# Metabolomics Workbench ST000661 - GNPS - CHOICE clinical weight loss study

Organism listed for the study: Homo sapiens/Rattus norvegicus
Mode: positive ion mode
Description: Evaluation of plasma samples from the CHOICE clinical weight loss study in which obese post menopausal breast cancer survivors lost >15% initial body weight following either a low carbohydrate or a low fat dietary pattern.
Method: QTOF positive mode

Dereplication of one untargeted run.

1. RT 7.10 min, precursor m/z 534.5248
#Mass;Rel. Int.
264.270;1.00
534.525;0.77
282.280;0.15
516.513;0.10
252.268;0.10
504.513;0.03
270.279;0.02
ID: Composition C35H68NO2+; not identified further. Class: Sphingolipids. Confidence 1.00.
Peak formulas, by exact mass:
- m/z 252.268 C17H34N+
- m/z 264.270 C18H34N+
- m/z 282.280 C18H36NO+
- m/z 516.513 C35H66NO+
- m/z 534.525 C35H68NO2+ precursor

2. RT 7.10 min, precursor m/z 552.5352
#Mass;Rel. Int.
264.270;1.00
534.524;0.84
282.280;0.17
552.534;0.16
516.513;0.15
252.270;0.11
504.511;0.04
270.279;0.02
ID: ceramide; Cer 18:1;O2/17:0; C35H69NO3; [M+H]+.
Peak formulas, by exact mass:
- m/z 252.270 C17H34N+
- m/z 264.270 C18H34N+
- m/z 282.280 C18H36NO+
- m/z 516.513 C35H66NO+
- m/z 534.524 C35H68NO2+
- m/z 552.534 C35H70NO3+ precursor

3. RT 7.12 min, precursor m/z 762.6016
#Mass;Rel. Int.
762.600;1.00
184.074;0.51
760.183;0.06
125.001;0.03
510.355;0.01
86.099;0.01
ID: phosphatidylcholine; PC 34:0; C42H84NO8P; [M+H]+.
Peak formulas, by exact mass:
- m/z 125.001 C2H6O4P+
- m/z 184.074 C5H15NO4P+
- m/z 762.600 C42H85NO8P+ precursor

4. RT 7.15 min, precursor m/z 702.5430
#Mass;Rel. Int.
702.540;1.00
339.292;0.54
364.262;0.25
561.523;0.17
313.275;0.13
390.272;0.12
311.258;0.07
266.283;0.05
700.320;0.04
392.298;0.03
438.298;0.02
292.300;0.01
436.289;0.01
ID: Ion C39H77NO7P+, likely [M+H]+ of C39H76NO7P; structure open. Confidence 0.99.
Peak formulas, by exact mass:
- m/z 266.283 C18H36N+
- m/z 311.258 C19H35O3+
- m/z 313.275 C19H37O3+
- m/z 339.292 C21H39O3+
- m/z 438.298 C21H45NO6P+
- m/z 561.523 C37H69O3+
- m/z 702.540 C39H77NO7P+ precursor

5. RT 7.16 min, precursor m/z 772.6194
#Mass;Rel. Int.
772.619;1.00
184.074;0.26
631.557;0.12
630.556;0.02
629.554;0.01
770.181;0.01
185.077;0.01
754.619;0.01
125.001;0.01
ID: Lipid: PC O-36:2 (C44H86NO7P, [M+H]+).
Peak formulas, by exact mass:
- m/z 184.074 C5H15NO4P+
- m/z 630.556 C37H77NO4P+
- m/z 772.619 C44H87NO7P+ precursor

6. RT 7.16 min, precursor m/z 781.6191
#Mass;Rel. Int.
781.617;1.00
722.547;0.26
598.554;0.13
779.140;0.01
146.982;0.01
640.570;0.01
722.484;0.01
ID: Ion C43H87N2NaO6P+, likely [M+Na]+ of C43H87N2O6P; structure open. Confidence 0.90.
Peak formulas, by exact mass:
- m/z 722.547 C40H78NNaO6P+
- m/z 781.617 C43H87N2NaO6P+ precursor

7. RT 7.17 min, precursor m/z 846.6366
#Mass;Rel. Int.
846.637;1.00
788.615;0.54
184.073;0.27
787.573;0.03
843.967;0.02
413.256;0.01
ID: Lipid: PC O-42:7 (C50H88NO7P, [M+H]+).
Peak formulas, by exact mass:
- m/z 184.073 C5H15NO4P+
- m/z 846.637 C50H89NO7P+ precursor

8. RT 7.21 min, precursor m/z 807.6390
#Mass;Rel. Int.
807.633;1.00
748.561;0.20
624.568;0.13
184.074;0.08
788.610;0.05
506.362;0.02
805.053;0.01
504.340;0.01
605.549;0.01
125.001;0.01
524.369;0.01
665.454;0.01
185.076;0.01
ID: Lipid SM 40:2;O2 (C45H89N2O6P, [M+Na]+); chains and positions are not fixed. Confidence 0.96.
Peak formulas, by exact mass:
- m/z 504.340 C24H52NNaO6P+
- m/z 624.568 C40H75NNaO2+
- m/z 748.561 C42H80NNaO6P+
- m/z 807.633 C45H89N2NaO6P+ precursor

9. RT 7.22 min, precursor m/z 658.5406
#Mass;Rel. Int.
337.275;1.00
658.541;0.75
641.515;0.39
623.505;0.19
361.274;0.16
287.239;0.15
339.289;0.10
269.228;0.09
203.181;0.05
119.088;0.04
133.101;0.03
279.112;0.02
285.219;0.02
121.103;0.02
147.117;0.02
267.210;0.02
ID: Level 3: DG 18:2_20:4 | C41H68O5 | [M+NH4]+.
Peak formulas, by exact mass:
- m/z 203.181 C15H23+
- m/z 269.228 C20H29+
- m/z 287.239 C20H31O+
- m/z 337.275 C21H37O3+
- m/z 339.289 C21H39O3+
- m/z 361.274 C23H37O3+
- m/z 623.505 C41H67O4+
- m/z 641.515 C41H69O5+
- m/z 658.541 C41H72NO5+ precursor

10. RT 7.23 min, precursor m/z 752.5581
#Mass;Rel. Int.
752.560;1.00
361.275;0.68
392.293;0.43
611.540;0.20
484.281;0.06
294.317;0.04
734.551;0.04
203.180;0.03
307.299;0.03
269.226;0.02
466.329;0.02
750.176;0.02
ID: Lipid PE O-38:5 (C43H78NO7P, [M+H]+); chains and positions are not fixed. Confidence 0.99.
Peak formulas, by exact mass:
- m/z 203.180 C15H23+
- m/z 294.317 C20H40N+
- m/z 307.299 C21H39O+
- m/z 361.275 C23H37O3+
- m/z 484.281 C25H43NO6P+
- m/z 611.540 C41H71O3+
- m/z 734.551 C43H77NO6P+
- m/z 752.560 C43H79NO7P+ precursor

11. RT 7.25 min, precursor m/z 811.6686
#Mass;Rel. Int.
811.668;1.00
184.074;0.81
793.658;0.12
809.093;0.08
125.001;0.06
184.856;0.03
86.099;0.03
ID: SM 42:3;O2, C47H91N2O6P, [M+H]+; sphingomyelin by its class-specific fragments.
Peak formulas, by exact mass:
- m/z 125.001 C2H6O4P+
- m/z 184.074 C5H15NO4P+
- m/z 793.658 C47H90N2O5P+
- m/z 811.668 C47H92N2O6P+ precursor

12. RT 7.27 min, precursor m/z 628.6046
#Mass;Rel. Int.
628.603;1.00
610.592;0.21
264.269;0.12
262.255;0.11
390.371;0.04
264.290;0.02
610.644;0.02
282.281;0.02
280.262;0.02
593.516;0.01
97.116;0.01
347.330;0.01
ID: ceramide; Cer 42:3;O2; C42H79NO3; [M+H-H2O]+.
Peak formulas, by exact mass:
- m/z 262.255 C18H32N+
- m/z 264.269 C18H34N+
- m/z 280.262 C18H34NO+
- m/z 282.281 C18H36NO+
- m/z 610.592 C42H76NO+
- m/z 628.603 C42H78NO2+ precursor

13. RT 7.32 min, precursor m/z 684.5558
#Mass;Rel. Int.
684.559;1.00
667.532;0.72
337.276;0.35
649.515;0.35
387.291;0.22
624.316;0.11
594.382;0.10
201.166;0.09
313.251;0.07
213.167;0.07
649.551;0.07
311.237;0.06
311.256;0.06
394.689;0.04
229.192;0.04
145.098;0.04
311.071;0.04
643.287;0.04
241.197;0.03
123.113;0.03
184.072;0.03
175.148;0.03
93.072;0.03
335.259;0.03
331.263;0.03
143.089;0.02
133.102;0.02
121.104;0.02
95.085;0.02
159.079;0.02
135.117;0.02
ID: diacylglycerol; DG 18:2_22:5; C43H70O5; [M+NH4]+. Chain lengths come from the fragments; sn-positions and double-bond positions are open.
Peak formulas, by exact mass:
- m/z 311.237 C22H31O+
- m/z 337.276 C21H37O3+
- m/z 387.291 C25H39O3+
- m/z 667.532 C43H71O5+
- m/z 684.559 C43H74NO5+ precursor

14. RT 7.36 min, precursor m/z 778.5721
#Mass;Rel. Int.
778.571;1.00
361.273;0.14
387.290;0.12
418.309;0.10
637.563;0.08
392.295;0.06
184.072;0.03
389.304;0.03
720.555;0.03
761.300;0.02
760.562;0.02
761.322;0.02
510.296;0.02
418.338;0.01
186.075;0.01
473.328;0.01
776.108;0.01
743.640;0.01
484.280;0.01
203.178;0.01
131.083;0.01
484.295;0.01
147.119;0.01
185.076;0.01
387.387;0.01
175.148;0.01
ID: Composition C45H81NO7P+; not identified further. Confidence 1.00.
Peak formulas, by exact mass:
- m/z 361.273 C23H37O3+
- m/z 387.290 C25H39O3+
- m/z 389.304 C25H41O3+
- m/z 418.309 C22H45NO4P+
- m/z 510.296 C27H45NO6P+
- m/z 760.562 C45H79NO6P+
- m/z 778.571 C45H81NO7P+ precursor

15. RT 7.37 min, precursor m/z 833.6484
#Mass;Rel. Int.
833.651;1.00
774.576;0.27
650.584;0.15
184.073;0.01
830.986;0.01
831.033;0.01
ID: Lipid SM 42:3;O2 (C47H91N2O6P, [M+Na]+); chains and positions are not fixed. Confidence 0.97.
Peak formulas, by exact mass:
- m/z 774.576 C44H82NNaO6P+
- m/z 833.651 C47H91N2NaO6P+ precursor

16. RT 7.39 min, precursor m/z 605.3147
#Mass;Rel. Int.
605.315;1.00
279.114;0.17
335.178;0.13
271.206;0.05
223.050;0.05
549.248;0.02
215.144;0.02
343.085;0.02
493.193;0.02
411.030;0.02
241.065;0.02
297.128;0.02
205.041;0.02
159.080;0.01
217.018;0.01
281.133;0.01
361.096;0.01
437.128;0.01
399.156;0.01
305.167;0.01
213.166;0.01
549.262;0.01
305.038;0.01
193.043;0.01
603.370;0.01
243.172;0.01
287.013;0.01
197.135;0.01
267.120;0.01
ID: Level 3: C33H50O6P2 | [M+H]+ | Bis (2,4-di-tert-butylphenyl) pentaerythritol diphosphite or isomer | C1OP(Oc2ccc(C(C)(C)C)cc2C(C)(C)C)OCC12COP(Oc1ccc(C(C)(C)C)cc1C(C)(C)C)OC2.
Peak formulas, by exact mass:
- m/z 159.080 C11H11O+
- m/z 215.144 C15H19O+
- m/z 223.050 C4H17O6P2+
- m/z 271.206 C19H27O+
- m/z 297.128 C22H17O+
- m/z 335.178 C19H28O3P+
- m/z 605.315 C33H51O6P2+ precursor

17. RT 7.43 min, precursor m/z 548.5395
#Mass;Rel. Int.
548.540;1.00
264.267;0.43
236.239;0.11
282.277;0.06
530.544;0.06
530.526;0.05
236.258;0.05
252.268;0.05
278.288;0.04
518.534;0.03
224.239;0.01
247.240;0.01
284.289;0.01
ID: Fragments are those of a ceramide. Mass fits Cer 18:1;O2/18:0, C36H71NO3, as [M+H-H2O]+. Double-bond positions are not determined.
Peak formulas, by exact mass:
- m/z 236.239 C16H30N+
- m/z 252.268 C17H34N+
- m/z 264.267 C18H34N+
- m/z 548.540 C36H70NO2+ precursor

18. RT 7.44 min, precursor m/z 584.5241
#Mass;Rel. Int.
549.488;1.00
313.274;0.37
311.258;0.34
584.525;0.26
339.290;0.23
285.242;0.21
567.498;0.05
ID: Fragments are those of a diacylglycerol. Mass fits DG 32:1, C35H66O5, as [M+NH4]+.
Peak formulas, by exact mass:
- m/z 285.242 C17H33O3+
- m/z 311.258 C19H35O3+
- m/z 313.274 C19H37O3+
- m/z 339.290 C21H39O3+
- m/z 549.488 C35H65O4+
- m/z 567.498 C35H67O5+
- m/z 584.525 C35H70NO5+ precursor
